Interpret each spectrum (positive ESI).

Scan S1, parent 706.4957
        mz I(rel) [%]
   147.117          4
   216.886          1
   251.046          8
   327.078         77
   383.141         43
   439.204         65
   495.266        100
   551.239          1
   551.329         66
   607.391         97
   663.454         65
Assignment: No annotation. Eluted at 903 s.

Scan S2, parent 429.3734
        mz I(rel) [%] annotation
    71.086          8   C5H11+
    74.018          3
    81.070          3
    83.086          3
    85.101          4   C6H13+
   107.085          3
   109.101          5   C8H13+
   119.086          3
   137.096          8  C9H13O+
   149.096         11 C10H13O+
   163.112         21 C11H15O+
   165.091        100 C10H13O2+
   175.113          5 C12H15O+
   177.091         10 C11H13O2+
   187.112          3
   191.107         10 C12H15O2+
   205.123         10 C13H17O2+
   233.154          6 C15H21O2+
   290.716          3
   381.015          4
   429.372         37 C29H49O2+ precursor
Assignment: The ion is C29H49O2+. Class: Prenol lipids. (p = 0.98). Eluted at 846 s.
Structure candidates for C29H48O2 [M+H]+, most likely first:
  Cc1c(C)c2c(c(C)c1O)CCC(C)(C=CCC(C)CCCC(C)CCCC(C)C)O2, p=26%
  none of these, p=74%

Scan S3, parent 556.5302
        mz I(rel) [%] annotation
    70.066         11   C4H8N+
    78.961          4
    81.070         12    C6H9+
    83.086         10   C6H11+
    95.086         12   C7H11+
    97.101         11   C7H13+
   109.090          4
   109.101         10   C8H13+
   149.965          5
   252.269         21 C17H34N+
   266.284         11 C18H36N+
   268.264          9 C17H34NO+
   270.280         34 C17H36NO+
   284.296         14 C18H38NO+
   288.290          5 C17H38NO2+
   520.506         13
   538.519        100 C34H68NO3+ (loss of H2O)
   556.534         10 C34H70NO4+ precursor
Assignment: Likely formula C34H69NO4 ([M+H]+, ion C34H70NO4+). Class: Sphingolipids. (p = 0.98). Eluted at 828 s.

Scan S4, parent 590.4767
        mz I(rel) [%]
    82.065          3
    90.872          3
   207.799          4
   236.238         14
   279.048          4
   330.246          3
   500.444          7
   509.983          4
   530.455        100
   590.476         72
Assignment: No annotation. Eluted at 825 s.

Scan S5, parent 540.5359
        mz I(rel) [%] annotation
    70.065          7   C4H8N+
    71.086          5   C5H11+
    88.076         20 C4H10NO+
   101.059          6  C5H9O2+
   102.092         15 C5H12NO+
   149.167          7
   218.770          5
   256.264         47 C16H34NO+
   270.216          6
   283.265         29
   284.296         27 C18H38NO+
   311.294         39 C20H39O2+
   404.381          5
   435.296          6
   540.535        100 C34H70NO3+ precursor
Assignment: The ion is C34H70NO3+. (p = 0.99). Eluted at 972 s.

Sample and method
Organisms in the study include: Homo sapiens, Solanum lycopersicum
Instrument: Q Exactive
Study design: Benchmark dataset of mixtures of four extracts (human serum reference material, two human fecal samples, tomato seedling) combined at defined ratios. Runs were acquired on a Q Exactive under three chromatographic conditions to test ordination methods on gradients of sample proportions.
Material: mixture of extracts
Group: mixture percent fecal 1_fecal 2_tomato_serum: 0_50_0_50
Extract: 70/30 methanol/water, SPE
Method: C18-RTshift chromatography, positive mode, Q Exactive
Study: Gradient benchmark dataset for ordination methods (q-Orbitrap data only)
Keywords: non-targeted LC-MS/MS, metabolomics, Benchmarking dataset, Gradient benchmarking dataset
